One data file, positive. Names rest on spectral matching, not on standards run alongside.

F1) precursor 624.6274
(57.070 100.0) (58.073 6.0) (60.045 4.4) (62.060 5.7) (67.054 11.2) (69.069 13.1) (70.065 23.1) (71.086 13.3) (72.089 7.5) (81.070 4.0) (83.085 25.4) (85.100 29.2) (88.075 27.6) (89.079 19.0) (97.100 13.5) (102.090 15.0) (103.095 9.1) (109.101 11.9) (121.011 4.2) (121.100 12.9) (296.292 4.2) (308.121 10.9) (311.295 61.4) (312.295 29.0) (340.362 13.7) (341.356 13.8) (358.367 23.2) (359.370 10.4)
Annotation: Composition C40H82NO3+; not identified further. Class: Fatty Acyls. Estimated probability 0.99. RT = 1214 s.
Structure candidates for C40H81NO3 [M+H]+, most likely first: 2-[2-hydroxyethyl(octadecyl)amino]ethyl octadecanoate, CCCCCCCCCCCCCCCCCCN(CCO)CCOC(=O)CCCCCCCCCCCCCCCCC, p=48% | something else, p=52%
Annotated peaks: m/z 57.070 C4H9+ | m/z 60.045 C2H6NO+ | m/z 62.060 C2H8NO+ | m/z 67.054 C5H7+ | m/z 69.069 C5H9+ | m/z 70.065 C4H8N+ | m/z 71.086 C5H11+ | m/z 81.070 C6H9+ | m/z 83.085 C6H11+ | m/z 85.100 C6H13+ | m/z 88.075 C4H10NO+ | m/z 102.090 C5H12NO+ | m/z 109.101 C8H13+ | m/z 121.100 C9H13+ | m/z 296.292 C19H38NO+ | m/z 311.295 C20H39O2+ | m/z 358.367 C22H48NO2+

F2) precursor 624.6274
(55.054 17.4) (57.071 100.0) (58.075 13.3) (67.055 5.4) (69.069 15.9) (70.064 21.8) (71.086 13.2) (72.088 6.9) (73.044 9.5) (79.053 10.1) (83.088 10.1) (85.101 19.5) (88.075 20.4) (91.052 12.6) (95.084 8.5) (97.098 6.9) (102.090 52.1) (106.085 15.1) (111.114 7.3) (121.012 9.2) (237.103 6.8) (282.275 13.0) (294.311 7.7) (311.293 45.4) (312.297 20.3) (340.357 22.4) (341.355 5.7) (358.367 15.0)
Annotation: Composition C40H82NO3+; not identified further. Estimated probability 0.99. RT = 1216 s.
Structure candidates for C40H81NO3 [M+H]+, most likely first: 2-[2-hydroxyethyl(octadecyl)amino]ethyl octadecanoate, CCCCCCCCCCCCCCCCCCN(CCO)CCOC(=O)CCCCCCCCCCCCCCCCC, p=48% | something else, p=52%
Annotated peaks: m/z 55.054 C4H7+ | m/z 57.071 C4H9+ | m/z 67.055 C5H7+ | m/z 69.069 C5H9+ | m/z 70.064 C4H8N+ | m/z 71.086 C5H11+ | m/z 79.053 C6H7+ | m/z 85.101 C6H13+ | m/z 88.075 C4H10NO+ | m/z 106.085 C4H12NO2+ | m/z 311.293 C20H39O2+ | m/z 340.357 C22H46NO+ | m/z 358.367 C22H48NO2+

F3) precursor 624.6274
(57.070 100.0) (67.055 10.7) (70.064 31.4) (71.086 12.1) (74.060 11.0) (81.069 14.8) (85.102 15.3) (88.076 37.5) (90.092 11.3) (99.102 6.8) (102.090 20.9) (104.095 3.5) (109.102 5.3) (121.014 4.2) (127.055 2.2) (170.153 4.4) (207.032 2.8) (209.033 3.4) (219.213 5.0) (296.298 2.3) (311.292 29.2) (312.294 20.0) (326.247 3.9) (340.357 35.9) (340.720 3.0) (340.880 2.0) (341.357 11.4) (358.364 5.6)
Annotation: Composition C40H82NO3+; not identified further. Class: Fatty Acyls. Estimated probability 0.99. RT = 1218 s.
Structure candidates for C40H81NO3 [M+H]+, most likely first: 2-[2-hydroxyethyl(octadecyl)amino]ethyl octadecanoate, CCCCCCCCCCCCCCCCCCN(CCO)CCOC(=O)CCCCCCCCCCCCCCCCC, p=48% | something else, p=52%
Annotated peaks: m/z 57.070 C4H9+ | m/z 67.055 C5H7+ | m/z 71.086 C5H11+ | m/z 74.060 C3H8NO+ | m/z 81.069 C6H9+ | m/z 85.102 C6H13+ | m/z 88.076 C4H10NO+ | m/z 90.092 C4H12NO+ | m/z 109.102 C8H13+ | m/z 170.153 C10H20NO+ | m/z 311.292 C20H39O2+ | m/z 340.357 C22H46NO+

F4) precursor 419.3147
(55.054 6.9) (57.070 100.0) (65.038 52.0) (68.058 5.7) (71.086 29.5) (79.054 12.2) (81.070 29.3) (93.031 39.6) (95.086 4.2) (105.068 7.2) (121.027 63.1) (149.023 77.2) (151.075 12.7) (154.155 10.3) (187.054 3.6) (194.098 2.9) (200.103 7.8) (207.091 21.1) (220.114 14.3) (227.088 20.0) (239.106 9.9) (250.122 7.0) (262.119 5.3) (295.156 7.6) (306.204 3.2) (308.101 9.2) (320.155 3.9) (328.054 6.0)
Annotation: C26H42O4, [M+H]+: Diisononyl phthalate or an isomer (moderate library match). CC(C)CCCCCCOC(=O)c1ccccc1C(=O)OCCCCCCC(C)C. Compound class: Benzenoids / Benzene and substituted derivatives. RT = 1218 s.
Annotated peaks: m/z 57.070 C4H9+ | m/z 65.038 C5H5+ | m/z 71.086 C5H11+ | m/z 121.027 C7H5O2+ | m/z 149.023 C8H5O3+

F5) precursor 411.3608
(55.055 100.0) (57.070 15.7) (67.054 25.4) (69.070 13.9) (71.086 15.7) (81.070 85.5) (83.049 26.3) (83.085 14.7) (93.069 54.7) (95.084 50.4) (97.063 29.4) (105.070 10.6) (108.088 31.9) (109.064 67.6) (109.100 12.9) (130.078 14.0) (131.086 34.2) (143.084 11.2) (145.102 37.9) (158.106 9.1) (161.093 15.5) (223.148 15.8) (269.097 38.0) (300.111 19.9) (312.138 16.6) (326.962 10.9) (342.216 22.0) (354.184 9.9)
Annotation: Composition C29H47O+; not identified further. Class: Steroids and steroid derivatives. Estimated probability 0.99. RT = 1219 s.
Structure candidates for C29H46O [M+H]+, most likely first: 4,4-Dimethylcholesta-8,14,24-trienol, CC(C)=CCCC(C)C1CC=C2C3=C(CCC21C)C1(C)CCC(O)C(C)(C)C1CC3, p=10% | something else, p=90%
Annotated peaks: m/z 55.055 C4H7+ | m/z 57.070 C4H9+ | m/z 67.054 C5H7+ | m/z 69.070 C5H9+ | m/z 71.086 C5H11+ | m/z 81.070 C6H9+ | m/z 83.049 C5H7O+ | m/z 83.085 C6H11+ | m/z 93.069 C7H9+ | m/z 105.070 C8H9+ | m/z 109.064 C7H9O+ | m/z 130.078 C10H10+• | m/z 131.086 C10H11+ | m/z 145.102 C11H13+ | m/z 223.148 C17H19+

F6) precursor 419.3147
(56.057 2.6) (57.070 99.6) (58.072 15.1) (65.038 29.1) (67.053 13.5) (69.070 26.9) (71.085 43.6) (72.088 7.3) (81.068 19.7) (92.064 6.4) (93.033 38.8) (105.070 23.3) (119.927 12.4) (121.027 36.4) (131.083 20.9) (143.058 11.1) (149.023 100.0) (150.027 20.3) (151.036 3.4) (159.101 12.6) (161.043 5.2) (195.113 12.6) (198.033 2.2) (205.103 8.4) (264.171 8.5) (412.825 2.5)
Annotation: Level 3: C26H42O4 | [M+H]+ | Diisononyl phthalate or isomer | CC(C)CCCCCCOC(=O)c1ccccc1C(=O)OCCCCCCC(C)C. (Benzenoids > Benzene and substituted derivatives). RT = 1220 s.
Annotated peaks: m/z 57.070 C4H9+ | m/z 65.038 C5H5+ | m/z 71.085 C5H11+ | m/z 93.033 C6H5O+ | m/z 121.027 C7H5O2+ | m/z 149.023 C8H5O3+

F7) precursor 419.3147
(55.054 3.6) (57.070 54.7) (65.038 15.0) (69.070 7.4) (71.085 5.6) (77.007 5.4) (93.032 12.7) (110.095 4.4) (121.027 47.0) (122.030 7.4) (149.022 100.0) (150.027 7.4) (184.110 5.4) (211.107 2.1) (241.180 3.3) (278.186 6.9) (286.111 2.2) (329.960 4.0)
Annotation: [M+H]+, C26H42O4, CC(C)CCCCCCOC(=O)c1ccccc1C(=O)OCCCCCCC(C)C, Diisononyl phthalate [level 2] A positional isomer or stereoisomer could give the same spectrum. RT = 1224 s.
Annotated peaks: m/z 57.070 C4H9+ | m/z 65.038 C5H5+ | m/z 71.085 C5H11+ | m/z 121.027 C7H5O2+

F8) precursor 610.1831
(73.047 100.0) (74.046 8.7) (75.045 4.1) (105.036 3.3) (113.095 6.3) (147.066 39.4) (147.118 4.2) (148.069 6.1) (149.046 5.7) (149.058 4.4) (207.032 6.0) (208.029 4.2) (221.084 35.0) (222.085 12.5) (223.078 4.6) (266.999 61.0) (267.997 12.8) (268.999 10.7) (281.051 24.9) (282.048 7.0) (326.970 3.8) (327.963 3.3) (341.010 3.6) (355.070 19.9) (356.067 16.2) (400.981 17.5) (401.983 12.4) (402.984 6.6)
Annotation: No annotation. RT = 1312 s

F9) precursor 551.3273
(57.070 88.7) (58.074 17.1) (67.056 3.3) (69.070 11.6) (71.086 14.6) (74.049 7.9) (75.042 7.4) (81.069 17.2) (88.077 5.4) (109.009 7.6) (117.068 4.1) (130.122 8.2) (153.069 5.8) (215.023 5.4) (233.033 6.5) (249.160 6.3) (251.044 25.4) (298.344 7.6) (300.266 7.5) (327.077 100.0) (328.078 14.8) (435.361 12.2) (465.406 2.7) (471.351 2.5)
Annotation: Ion C34H48O4P+, likely [M+H]+ of C34H47O4P; structure open. Class: Organic phosphoric acids and derivatives. Estimated probability 0.95. RT = 1333 s.
Structure candidates for C34H47O4P [M+H]+, most likely first: bis(2,4-ditert-butylphenyl) phenyl phosphate, CC(C)(C)c1ccc(OP(=O)(Oc2ccccc2)Oc2ccc(C(C)(C)C)cc2C(C)(C)C)c(C(C)(C)C)c1, p=11% | something else, p=89%
Annotated peaks: m/z 57.070 C4H9+ | m/z 69.070 C5H9+ | m/z 71.086 C5H11+ | m/z 153.069 C12H9+ | m/z 249.160 C12H26O3P+ | m/z 327.077 C18H16O4P+ | m/z 435.361 C31H47O+

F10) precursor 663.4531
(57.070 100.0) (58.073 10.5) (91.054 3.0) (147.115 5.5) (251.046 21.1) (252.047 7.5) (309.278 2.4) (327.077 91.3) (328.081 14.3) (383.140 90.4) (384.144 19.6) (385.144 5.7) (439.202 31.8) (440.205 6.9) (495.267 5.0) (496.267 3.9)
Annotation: Ion C42H64O4P+, likely [M+H]+ of C42H63O4P; structure open. Class: Organic phosphoric acids and derivatives. Estimated probability 0.96. RT = 1338 s.
Structure candidates for C42H63O4P [M+H]+, most likely first: Tris(2,4-di-tert-butylphenyl)phosphate, CC(C)(C)c1ccc(OP(=O)(Oc2ccc(C(C)(C)C)cc2C(C)(C)C)Oc2ccc(C(C)(C)C)cc2C(C)(C)C)c(C(C)(C)C)c1, p=47% | tris[2-(2,4,4-trimethylpentan-2-yl)phenyl] phosphate, CC(C)(C)CC(C)(C)c1ccccc1OP(=O)(Oc1ccccc1C(C)(C)CC(C)(C)C)Oc1ccccc1C(C)(C)CC(C)(C)C, p=5% | something else, p=48%
Annotated peaks: m/z 57.070 C4H9+ | m/z 251.046 C12H12O4P+ | m/z 327.077 C18H16O4P+ | m/z 383.140 C22H24O4P+ | m/z 439.202 C26H32O4P+ | m/z 495.267 C30H40O4P+

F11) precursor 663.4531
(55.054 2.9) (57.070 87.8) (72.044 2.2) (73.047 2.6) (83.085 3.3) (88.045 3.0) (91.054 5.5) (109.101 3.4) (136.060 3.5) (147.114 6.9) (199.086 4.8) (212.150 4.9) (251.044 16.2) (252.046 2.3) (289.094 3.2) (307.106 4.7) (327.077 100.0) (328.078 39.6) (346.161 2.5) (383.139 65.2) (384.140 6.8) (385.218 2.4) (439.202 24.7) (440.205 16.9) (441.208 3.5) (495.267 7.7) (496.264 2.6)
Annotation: Ion C42H64O4P+, likely [M+H]+ of C42H63O4P; structure open. Class: Organic phosphoric acids and derivatives. Estimated probability 0.96. RT = 1339 s.
Structure candidates for C42H63O4P [M+H]+, most likely first: Tris(2,4-di-tert-butylphenyl)phosphate, CC(C)(C)c1ccc(OP(=O)(Oc2ccc(C(C)(C)C)cc2C(C)(C)C)Oc2ccc(C(C)(C)C)cc2C(C)(C)C)c(C(C)(C)C)c1, p=46% | tris[2-(2,4,4-trimethylpentan-2-yl)phenyl] phosphate, CC(C)(C)CC(C)(C)c1ccccc1OP(=O)(Oc1ccccc1C(C)(C)CC(C)(C)C)Oc1ccccc1C(C)(C)CC(C)(C)C, p=5% | something else, p=49%
Annotated peaks: m/z 57.070 C4H9+ | m/z 91.054 C7H7+ | m/z 327.077 C18H16O4P+ | m/z 383.139 C22H24O4P+ | m/z 439.202 C26H32O4P+ | m/z 495.267 C30H40O4P+

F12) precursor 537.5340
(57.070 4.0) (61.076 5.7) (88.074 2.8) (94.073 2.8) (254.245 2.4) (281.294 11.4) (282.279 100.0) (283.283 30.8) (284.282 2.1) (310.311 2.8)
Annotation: Composition C34H69N2O2+; not identified further. Estimated probability 1.00. RT = 1346 s.
Annotated peaks: m/z 61.076 C2H9N2+ | m/z 281.294 C18H37N2+ | m/z 282.279 C18H36NO+

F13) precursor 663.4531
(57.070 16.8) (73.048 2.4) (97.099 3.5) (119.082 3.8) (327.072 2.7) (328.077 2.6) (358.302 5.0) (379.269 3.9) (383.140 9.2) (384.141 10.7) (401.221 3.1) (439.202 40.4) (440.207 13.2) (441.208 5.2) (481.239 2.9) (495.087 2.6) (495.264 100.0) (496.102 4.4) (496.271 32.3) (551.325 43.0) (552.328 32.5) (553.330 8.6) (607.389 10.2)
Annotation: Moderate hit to Tris(2,4-di-tert-butylphenyl)phosphate, CC(C)(C)c1ccc(OP(=O)(Oc2ccc(C(C)(C)C)cc2C(C)(C)C)Oc2ccc(C(C)(C)C)cc2C(C)(C)C)c(C(C)(C)C)c1; C42H63O4P as [M+H]+. The formula is firmer than the structure. RT = 1349 s.
Annotated peaks: m/z 383.140 C22H24O4P+ | m/z 439.202 C26H32O4P+ | m/z 495.264 C30H40O4P+ | m/z 496.271 C30H41O4P+• | m/z 551.325 C34H48O4P+ | m/z 607.389 C38H56O4P+ (loss of C4H8)

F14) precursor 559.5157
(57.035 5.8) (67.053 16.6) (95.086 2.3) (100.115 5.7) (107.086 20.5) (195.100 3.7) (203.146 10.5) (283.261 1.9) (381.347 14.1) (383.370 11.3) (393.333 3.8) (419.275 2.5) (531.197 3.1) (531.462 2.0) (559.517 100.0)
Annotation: Ion C34H68N2NaO2+, likely [M+Na]+ of C34H68N2O2; structure open. This ion alone may not settle the call. Estimated probability 0.93. RT = 1350 s.
Annotated peaks: m/z 67.053 C5H7+ | m/z 95.086 C7H11+ | m/z 107.086 C8H11+ | m/z 283.261 C18H35O2+ | m/z 559.517 C34H68N2NaO2+ (precursor)

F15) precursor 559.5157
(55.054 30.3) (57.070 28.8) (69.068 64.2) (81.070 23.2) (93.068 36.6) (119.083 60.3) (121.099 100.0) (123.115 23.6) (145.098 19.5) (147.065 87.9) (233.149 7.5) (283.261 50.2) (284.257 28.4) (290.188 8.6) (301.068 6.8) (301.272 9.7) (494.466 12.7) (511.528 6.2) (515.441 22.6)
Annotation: Ion C34H68N2NaO2+, likely [M+Na]+ of C34H68N2O2; structure open. This ion alone may not settle the call. Estimated probability 0.93. RT = 1350 s.
Annotated peaks: m/z 55.054 C4H7+ | m/z 57.070 C4H9+ | m/z 81.070 C6H9+ | m/z 283.261 C18H35O2+ | m/z 284.257 C17H34NO2+

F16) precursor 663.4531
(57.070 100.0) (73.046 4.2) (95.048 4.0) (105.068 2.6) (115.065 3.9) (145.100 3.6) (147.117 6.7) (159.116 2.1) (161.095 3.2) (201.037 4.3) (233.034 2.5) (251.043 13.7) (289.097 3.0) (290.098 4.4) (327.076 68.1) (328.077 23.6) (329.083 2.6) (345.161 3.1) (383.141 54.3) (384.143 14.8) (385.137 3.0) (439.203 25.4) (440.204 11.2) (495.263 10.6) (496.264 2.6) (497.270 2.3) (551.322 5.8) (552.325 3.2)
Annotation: Ion C42H64O4P+, likely [M+H]+ of C42H63O4P; structure open. Class: Organic phosphoric acids and derivatives. Estimated probability 0.95. RT = 1351 s.
Structure candidates for C42H63O4P [M+H]+, most likely first: Tris(2,4-di-tert-butylphenyl)phosphate, CC(C)(C)c1ccc(OP(=O)(Oc2ccc(C(C)(C)C)cc2C(C)(C)C)Oc2ccc(C(C)(C)C)cc2C(C)(C)C)c(C(C)(C)C)c1, p=46% | tris[2-(2,4,4-trimethylpentan-2-yl)phenyl] phosphate, CC(C)(C)CC(C)(C)c1ccccc1OP(=O)(Oc1ccccc1C(C)(C)CC(C)(C)C)Oc1ccccc1C(C)(C)CC(C)(C)C, p=5% | something else, p=49%
Annotated peaks: m/z 57.070 C4H9+ | m/z 147.117 C11H15+ | m/z 327.076 C18H16O4P+ | m/z 383.141 C22H24O4P+ | m/z 439.203 C26H32O4P+ | m/z 495.263 C30H40O4P+

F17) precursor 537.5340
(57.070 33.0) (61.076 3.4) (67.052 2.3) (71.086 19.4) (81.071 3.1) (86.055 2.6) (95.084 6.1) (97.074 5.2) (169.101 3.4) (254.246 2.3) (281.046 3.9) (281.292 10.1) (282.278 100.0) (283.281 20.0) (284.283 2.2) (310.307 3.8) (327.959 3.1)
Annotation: Ion C34H69N2O2+, likely [M+H]+ of C34H68N2O2; structure open. Estimated probability 0.96. RT = 1352 s.
Structure candidates for C34H68N2O2 [M+H]+, most likely first: N-[2-(hexadecanoylamino)ethyl]hexadecanamide, CCCCCCCCCCCCCCCC(=O)NCCNC(=O)CCCCCCCCCCCCCCC, p=50% | something else, p=50%
Annotated peaks: m/z 57.070 C4H9+ | m/z 71.086 C5H11+ | m/z 282.278 C18H36NO+

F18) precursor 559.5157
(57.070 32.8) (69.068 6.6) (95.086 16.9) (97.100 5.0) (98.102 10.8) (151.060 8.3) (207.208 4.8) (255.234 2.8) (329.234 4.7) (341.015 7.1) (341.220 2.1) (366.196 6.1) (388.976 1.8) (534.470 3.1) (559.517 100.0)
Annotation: Ion C34H68N2NaO2+, likely [M+Na]+ of C34H68N2O2; structure open. This ion alone may not settle the call. Estimated probability 0.93. RT = 1352 s.
Annotated peaks: m/z 57.070 C4H9+ | m/z 95.086 C7H11+ | m/z 559.517 C34H68N2NaO2+ (precursor)

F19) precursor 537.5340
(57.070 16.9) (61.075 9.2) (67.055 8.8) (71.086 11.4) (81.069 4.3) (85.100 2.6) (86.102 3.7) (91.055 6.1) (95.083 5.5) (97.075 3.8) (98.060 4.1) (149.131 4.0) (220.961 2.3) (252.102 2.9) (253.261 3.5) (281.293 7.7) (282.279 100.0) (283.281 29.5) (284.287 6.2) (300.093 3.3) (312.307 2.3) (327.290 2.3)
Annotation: Ion C34H69N2O2+, likely [M+H]+ of C34H68N2O2; structure open. Estimated probability 0.95. RT = 1353 s.
Structure candidates for C34H68N2O2 [M+H]+, most likely first: N-[2-(hexadecanoylamino)ethyl]hexadecanamide, CCCCCCCCCCCCCCCC(=O)NCCNC(=O)CCCCCCCCCCCCCCC, p=50% | something else, p=50%
Annotated peaks: m/z 57.070 C4H9+ | m/z 61.075 C2H9N2+ | m/z 67.055 C5H7+ | m/z 71.086 C5H11+ | m/z 91.055 C7H7+ | m/z 98.060 C5H8NO+ | m/z 281.293 C18H37N2+ | m/z 282.279 C18H36NO+

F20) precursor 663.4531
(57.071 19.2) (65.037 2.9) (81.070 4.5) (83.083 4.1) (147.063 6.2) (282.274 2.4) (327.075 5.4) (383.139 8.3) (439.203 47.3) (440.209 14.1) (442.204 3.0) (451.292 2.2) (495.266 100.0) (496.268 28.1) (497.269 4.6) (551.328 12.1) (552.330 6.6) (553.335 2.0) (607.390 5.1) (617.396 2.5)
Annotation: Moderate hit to Tris(2,4-di-tert-butylphenyl)phosphate, CC(C)(C)c1ccc(OP(=O)(Oc2ccc(C(C)(C)C)cc2C(C)(C)C)Oc2ccc(C(C)(C)C)cc2C(C)(C)C)c(C(C)(C)C)c1; C42H63O4P as [M+H]+. The formula is firmer than the structure. RT = 1353 s.
Annotated peaks: m/z 383.139 C22H24O4P+ | m/z 439.203 C26H32O4P+ | m/z 440.209 C26H33O4P+• | m/z 495.266 C30H40O4P+ | m/z 551.328 C34H48O4P+ | m/z 607.390 C38H56O4P+ (loss of C4H8)

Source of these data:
The study covers: Tolypocladium inflatum, Tolypocladium geodes, Tolypocladium cylindrosporum, Tolypocladium tundrense
Instrument: 6545 Q-TOF LC/MS
Preparation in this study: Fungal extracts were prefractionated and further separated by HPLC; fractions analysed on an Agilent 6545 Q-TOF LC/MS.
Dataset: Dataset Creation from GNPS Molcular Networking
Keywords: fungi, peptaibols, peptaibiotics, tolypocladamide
